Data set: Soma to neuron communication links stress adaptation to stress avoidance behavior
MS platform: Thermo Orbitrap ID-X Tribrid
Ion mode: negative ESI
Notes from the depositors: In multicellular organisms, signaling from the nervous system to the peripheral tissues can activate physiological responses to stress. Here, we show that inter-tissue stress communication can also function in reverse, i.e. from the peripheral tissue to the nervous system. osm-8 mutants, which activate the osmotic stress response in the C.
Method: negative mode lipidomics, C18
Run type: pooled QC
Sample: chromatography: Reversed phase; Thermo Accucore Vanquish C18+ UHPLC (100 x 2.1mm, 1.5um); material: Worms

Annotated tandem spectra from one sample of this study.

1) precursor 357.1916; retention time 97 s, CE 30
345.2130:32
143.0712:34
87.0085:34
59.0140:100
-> The ion is C18H29O7-.
Peak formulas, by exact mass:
59.0140 = C2H3O2-
87.0085 = C3H3O3-
143.0712 = C7H11O3-

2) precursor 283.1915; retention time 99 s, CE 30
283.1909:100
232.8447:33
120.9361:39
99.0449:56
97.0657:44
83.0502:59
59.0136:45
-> The ion is C16H27O4-.
Peak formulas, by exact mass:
59.0136 = C2H3O2-
83.0502 = C5H7O-
97.0657 = C6H9O-
99.0449 = C5H7O2-
283.1909 = C16H27O4- precursor

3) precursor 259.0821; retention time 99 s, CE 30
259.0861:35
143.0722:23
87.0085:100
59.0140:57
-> The ion is C11H15O7-.
Peak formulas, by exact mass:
59.0140 = C2H3O2-
87.0085 = C3H3O3-
143.0722 = C7H11O3-

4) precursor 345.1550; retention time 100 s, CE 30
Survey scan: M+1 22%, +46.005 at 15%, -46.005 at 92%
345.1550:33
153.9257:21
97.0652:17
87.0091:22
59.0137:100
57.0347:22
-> The ion is C16H25O8-.
Peak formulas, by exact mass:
57.0347 = C3H5O-
59.0137 = C2H3O2-
87.0091 = C3H3O3-
97.0652 = C6H9O-
345.1550 = C16H25O8- precursor

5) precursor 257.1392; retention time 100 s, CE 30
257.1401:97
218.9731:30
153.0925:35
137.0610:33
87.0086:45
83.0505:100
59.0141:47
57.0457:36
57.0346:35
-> The ion is C13H21O5-.
Peak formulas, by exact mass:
57.0346 = C3H5O-
59.0141 = C2H3O2-
83.0505 = C5H7O-
87.0086 = C3H3O3-
137.0610 = C8H9O2-
153.0925 = C9H13O2-
257.1401 = C13H21O5- precursor

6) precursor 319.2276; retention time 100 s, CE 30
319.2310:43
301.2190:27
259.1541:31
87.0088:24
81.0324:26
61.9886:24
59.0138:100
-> The ion is C20H31O3-.
Peak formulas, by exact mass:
59.0138 = C2H3O2-
87.0088 = C3H3O3-
319.2310 = C20H31O3- precursor

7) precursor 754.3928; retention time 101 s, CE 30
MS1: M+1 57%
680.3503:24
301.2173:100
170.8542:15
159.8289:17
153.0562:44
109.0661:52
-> No annotation.

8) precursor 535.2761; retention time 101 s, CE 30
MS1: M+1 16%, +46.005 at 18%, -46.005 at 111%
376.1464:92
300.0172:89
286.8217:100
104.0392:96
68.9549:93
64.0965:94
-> Unassigned.

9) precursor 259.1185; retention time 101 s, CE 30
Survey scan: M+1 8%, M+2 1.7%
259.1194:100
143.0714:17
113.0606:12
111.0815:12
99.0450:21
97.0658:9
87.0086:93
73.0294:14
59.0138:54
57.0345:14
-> The ion is C12H19O6-.
Peak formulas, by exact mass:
57.0345 = C3H5O-
59.0138 = C2H3O2-
73.0294 = C3H5O2-
87.0086 = C3H3O3-
97.0658 = C6H9O-
99.0450 = C5H7O2-
111.0815 = C7H11O-
113.0606 = C6H9O2-
143.0714 = C7H11O3-
259.1194 = C12H19O6- precursor

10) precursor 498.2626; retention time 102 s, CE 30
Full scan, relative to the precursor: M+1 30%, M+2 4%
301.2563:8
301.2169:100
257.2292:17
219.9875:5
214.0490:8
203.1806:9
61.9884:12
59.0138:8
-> [M-H]- of LPE 20:5, C25H42NO7P (rule-based lipid annotation).
Peak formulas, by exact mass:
59.0138 = C2H3O2-
203.1806 = C15H23-
214.0490 = C5H13NO6P-
301.2169 = C20H29O2-

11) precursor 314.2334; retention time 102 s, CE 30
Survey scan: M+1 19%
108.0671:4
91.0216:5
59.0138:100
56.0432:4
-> The ion is C17H32NO4-.
Peak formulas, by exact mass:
59.0138 = C2H3O2-

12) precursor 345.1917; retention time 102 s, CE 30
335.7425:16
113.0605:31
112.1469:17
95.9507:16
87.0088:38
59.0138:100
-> The ion is C17H29O7-.
Peak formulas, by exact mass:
59.0138 = C2H3O2-
87.0088 = C3H3O3-
113.0605 = C6H9O2-

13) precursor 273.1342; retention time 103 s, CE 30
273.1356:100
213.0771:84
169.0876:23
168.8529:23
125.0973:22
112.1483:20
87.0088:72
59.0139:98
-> The ion is C13H21O6-.
Peak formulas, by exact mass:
59.0139 = C2H3O2-
87.0088 = C3H3O3-
125.0973 = C8H13O-
169.0876 = C9H13O3-
213.0771 = C10H13O5-
273.1356 = C13H21O6- precursor

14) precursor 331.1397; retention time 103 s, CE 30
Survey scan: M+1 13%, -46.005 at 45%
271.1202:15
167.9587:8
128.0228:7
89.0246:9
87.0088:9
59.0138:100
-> The ion is C15H23O8-.
Peak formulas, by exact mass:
59.0138 = C2H3O2-
87.0088 = C3H3O3-
89.0246 = C3H5O3-

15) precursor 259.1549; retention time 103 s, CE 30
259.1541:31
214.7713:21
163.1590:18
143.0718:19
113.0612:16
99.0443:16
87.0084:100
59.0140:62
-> The ion is C13H23O5-.
Peak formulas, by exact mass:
59.0140 = C2H3O2-
87.0084 = C3H3O3-
99.0443 = C5H7O2-
113.0612 = C6H9O2-
143.0718 = C7H11O3-
259.1541 = C13H23O5- precursor

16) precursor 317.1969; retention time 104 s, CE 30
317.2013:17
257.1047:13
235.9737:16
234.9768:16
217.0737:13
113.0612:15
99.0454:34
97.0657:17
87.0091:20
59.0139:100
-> The ion is C16H29O6-.
Peak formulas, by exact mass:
59.0139 = C2H3O2-
87.0091 = C3H3O3-
97.0657 = C6H9O-
99.0454 = C5H7O2-
113.0612 = C6H9O2-

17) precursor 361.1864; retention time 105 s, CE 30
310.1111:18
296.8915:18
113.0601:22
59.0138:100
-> The ion is C17H29O8-.
Peak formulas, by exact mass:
59.0138 = C2H3O2-
113.0601 = C6H9O2-

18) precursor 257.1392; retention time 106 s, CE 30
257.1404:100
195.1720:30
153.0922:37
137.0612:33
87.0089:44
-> The ion is C13H21O5-.
Peak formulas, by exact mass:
87.0089 = C3H3O3-
137.0612 = C8H9O2-
153.0922 = C9H13O2-
257.1404 = C13H21O5- precursor

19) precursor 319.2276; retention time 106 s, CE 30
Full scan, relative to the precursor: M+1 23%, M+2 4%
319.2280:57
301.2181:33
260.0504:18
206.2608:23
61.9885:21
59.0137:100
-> The ion is C20H31O3-.
Peak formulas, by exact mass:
59.0137 = C2H3O2-
301.2181 = C20H29O2-
319.2280 = C20H31O3- precursor

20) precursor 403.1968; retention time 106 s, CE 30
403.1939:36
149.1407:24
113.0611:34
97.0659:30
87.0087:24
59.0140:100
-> The ion is C19H31O9-.
Peak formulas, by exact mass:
59.0140 = C2H3O2-
87.0087 = C3H3O3-
97.0659 = C6H9O-
113.0611 = C6H9O2-
403.1939 = C19H31O9- precursor

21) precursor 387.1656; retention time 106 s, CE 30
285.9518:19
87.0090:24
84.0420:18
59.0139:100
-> The ion is C18H27O9-.
Peak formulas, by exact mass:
59.0139 = C2H3O2-
87.0090 = C3H3O3-

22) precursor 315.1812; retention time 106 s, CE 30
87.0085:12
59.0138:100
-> The ion is C16H27O6-.
Peak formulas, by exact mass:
59.0138 = C2H3O2-
87.0085 = C3H3O3-

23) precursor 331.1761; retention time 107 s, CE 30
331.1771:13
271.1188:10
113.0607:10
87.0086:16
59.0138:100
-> The ion is C16H27O7-.
Peak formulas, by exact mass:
59.0138 = C2H3O2-
87.0086 = C3H3O3-
113.0607 = C6H9O2-
271.1188 = C13H19O6-
331.1771 = C16H27O7- precursor

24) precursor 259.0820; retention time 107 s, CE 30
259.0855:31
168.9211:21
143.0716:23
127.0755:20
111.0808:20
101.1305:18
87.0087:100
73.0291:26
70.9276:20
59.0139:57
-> The ion is C11H15O7-.
Peak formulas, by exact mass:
59.0139 = C2H3O2-
73.0291 = C3H5O2-
87.0087 = C3H3O3-
111.0808 = C7H11O-
127.0755 = C7H11O2-
143.0716 = C7H11O3-

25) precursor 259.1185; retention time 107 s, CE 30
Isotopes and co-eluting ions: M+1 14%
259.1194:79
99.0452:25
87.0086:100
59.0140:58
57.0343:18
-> The ion is C12H19O6-.
Peak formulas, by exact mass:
57.0343 = C3H5O-
59.0140 = C2H3O2-
87.0086 = C3H3O3-
99.0452 = C5H7O2-
259.1194 = C12H19O6- precursor

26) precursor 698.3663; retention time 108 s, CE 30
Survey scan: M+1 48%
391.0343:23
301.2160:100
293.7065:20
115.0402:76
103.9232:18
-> Not annotated.

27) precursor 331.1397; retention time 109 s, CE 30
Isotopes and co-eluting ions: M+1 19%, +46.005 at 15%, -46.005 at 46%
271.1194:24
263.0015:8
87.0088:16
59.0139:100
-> The ion is C15H23O8-.
Peak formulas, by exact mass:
59.0139 = C2H3O2-
87.0088 = C3H3O3-
271.1194 = C13H19O6-

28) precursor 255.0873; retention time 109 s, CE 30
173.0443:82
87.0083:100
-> The ion is C12H15O6-.
Peak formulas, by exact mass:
87.0083 = C3H3O3-

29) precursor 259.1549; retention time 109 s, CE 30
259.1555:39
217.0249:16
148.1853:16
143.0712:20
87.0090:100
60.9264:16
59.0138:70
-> The ion is C13H23O5-.
Peak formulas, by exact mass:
59.0138 = C2H3O2-
87.0090 = C3H3O3-
143.0712 = C7H11O3-
259.1555 = C13H23O5- precursor

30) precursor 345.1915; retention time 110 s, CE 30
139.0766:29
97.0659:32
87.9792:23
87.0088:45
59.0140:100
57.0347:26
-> The ion is C17H29O7-.
Peak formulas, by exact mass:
57.0347 = C3H5O-
59.0140 = C2H3O2-
87.0088 = C3H3O3-
97.0659 = C6H9O-
139.0766 = C8H11O2-

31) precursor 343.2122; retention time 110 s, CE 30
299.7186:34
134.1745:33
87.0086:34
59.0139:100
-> The ion is C18H31O6-.
Peak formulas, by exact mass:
59.0139 = C2H3O2-
87.0086 = C3H3O3-

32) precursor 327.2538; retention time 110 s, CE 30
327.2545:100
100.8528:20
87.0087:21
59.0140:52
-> The ion is C19H35O4-.
Peak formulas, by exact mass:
59.0140 = C2H3O2-
87.0087 = C3H3O3-
327.2545 = C19H35O4- precursor

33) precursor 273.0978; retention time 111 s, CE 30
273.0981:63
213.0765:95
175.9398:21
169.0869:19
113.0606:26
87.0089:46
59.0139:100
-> The ion is C12H17O7-.
Peak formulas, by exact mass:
59.0139 = C2H3O2-
87.0089 = C3H3O3-
113.0606 = C6H9O2-
169.0869 = C9H13O3-
213.0765 = C10H13O5-
273.0981 = C12H17O7- precursor

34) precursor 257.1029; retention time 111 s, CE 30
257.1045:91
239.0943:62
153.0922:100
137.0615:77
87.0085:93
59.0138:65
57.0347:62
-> The ion is C12H17O6-.
Peak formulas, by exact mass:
57.0347 = C3H5O-
59.0138 = C2H3O2-
87.0085 = C3H3O3-
137.0615 = C8H9O2-
153.0922 = C9H13O2-
257.1045 = C12H17O6- precursor

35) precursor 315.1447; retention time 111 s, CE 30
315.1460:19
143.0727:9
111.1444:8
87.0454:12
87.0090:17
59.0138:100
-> The ion is C15H23O7-.
Peak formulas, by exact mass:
59.0138 = C2H3O2-
87.0090 = C3H3O3-
87.0454 = C4H7O2-
315.1460 = C15H23O7- precursor

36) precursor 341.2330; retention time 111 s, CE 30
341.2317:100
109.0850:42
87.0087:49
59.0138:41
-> The ion is C19H33O5-.
Peak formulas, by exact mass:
59.0138 = C2H3O2-
87.0087 = C3H3O3-
341.2317 = C19H33O5- precursor

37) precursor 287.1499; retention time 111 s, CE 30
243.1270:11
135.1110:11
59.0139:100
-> The ion is C14H23O6-.
Peak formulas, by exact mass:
59.0139 = C2H3O2-

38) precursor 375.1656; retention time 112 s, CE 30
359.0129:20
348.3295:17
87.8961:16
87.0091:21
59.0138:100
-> The ion is C17H27O9-.
Peak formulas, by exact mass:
59.0138 = C2H3O2-
87.0091 = C3H3O3-
